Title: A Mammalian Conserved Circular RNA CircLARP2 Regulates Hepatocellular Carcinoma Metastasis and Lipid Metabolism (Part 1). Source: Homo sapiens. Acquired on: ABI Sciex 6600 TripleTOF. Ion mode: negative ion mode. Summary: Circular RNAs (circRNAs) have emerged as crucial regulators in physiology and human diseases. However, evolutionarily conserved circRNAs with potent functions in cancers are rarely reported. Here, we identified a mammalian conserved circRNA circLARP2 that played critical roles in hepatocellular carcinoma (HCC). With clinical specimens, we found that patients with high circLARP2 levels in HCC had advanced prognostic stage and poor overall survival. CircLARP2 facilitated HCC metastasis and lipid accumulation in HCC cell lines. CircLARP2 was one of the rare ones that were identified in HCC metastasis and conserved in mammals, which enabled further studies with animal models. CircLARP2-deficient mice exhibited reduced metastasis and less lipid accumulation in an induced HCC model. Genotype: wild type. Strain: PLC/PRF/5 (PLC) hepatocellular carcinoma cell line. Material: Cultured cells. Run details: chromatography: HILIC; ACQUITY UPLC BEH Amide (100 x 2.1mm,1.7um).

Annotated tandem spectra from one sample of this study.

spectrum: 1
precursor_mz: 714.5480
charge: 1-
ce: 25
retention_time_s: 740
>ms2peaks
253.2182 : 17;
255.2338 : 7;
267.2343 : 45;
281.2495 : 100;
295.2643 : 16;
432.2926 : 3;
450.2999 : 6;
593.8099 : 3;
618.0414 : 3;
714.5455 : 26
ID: C40H77NO7P-; most likely C40H78NO7P as [M-H]-. No structure assigned. Likely class: Glycerophospholipids.

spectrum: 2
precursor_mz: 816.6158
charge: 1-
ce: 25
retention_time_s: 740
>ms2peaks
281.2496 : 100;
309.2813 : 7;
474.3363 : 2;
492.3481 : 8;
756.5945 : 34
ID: C45H87NO9P-; most likely C44H86NO7P as [M+HCOO]-. No structure assigned.

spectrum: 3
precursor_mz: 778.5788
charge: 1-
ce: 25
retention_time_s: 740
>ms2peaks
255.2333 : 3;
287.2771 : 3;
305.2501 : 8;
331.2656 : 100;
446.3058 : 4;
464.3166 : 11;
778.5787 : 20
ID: [M-H]- of PE O-40:5, C45H82NO7P.

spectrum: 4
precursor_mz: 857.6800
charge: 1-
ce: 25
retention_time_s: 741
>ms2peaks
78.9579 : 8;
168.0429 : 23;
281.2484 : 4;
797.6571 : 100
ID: sphingomyelin; SM 42:2;O2; C47H93N2O6P; [M+HCOO]-. Sum composition; the individual chains are not resolved.

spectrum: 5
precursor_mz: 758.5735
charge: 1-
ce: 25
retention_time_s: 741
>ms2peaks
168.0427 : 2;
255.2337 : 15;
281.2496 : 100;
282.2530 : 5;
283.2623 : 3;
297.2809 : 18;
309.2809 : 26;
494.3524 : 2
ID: Level 3: PE 18:1_19:0 | C42H82NO8P | [M-H]-.

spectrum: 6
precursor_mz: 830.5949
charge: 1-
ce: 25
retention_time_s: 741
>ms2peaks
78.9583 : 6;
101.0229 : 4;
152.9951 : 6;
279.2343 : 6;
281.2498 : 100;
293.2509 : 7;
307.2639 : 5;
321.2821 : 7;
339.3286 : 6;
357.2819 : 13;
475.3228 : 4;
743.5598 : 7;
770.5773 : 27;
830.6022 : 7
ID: Composition C45H85NO10P-; not identified further.

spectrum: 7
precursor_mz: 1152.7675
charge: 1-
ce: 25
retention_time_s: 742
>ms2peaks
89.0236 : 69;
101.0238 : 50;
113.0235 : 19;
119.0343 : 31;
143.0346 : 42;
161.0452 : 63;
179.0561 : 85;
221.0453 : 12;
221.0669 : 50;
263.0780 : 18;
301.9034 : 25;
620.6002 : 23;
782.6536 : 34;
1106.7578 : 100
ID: Composition C59H110NO20-; not identified further. Likely class: Sphingolipids. Another ion of the same compound would help confirm this.

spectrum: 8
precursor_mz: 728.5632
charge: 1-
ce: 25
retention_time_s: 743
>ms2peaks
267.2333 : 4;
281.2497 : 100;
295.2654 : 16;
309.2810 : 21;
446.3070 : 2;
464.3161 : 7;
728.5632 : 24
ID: C41H79NO7P-; most likely C41H80NO7P as [M-H]-. No structure assigned. Likely class: Glycerophospholipids.

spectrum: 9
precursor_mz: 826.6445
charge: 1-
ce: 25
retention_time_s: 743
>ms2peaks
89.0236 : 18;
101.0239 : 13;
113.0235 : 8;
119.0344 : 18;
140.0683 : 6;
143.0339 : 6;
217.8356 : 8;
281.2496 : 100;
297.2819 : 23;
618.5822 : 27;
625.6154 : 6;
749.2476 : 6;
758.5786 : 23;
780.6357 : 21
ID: Composition C47H88NO10-; not identified further. Likely class: Sphingolipids.

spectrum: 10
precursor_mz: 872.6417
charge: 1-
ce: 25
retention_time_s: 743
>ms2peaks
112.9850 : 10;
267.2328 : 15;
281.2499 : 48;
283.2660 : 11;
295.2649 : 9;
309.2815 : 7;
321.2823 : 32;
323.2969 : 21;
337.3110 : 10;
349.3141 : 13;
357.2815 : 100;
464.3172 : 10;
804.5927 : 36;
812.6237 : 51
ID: PC 39:2, C47H90NO8P, [M+HCOO]-; phosphatidylcholine by its class-specific fragments.

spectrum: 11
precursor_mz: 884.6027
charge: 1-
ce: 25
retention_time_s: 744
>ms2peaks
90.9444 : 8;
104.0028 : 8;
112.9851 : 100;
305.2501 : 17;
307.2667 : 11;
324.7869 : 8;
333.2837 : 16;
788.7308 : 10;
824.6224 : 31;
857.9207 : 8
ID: Composition C46H88NNaO11P-; not identified further. Another ion of the same compound would help confirm this.

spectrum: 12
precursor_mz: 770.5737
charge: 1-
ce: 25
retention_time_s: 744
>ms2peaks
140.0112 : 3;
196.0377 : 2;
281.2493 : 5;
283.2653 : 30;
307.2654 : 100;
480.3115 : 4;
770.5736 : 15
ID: Lipid: PE 18:0_20:2 (C43H82NO8P, [M-H]-). Co-elutes with 6, which gives this ion as a fragment: possibly formed in the source.
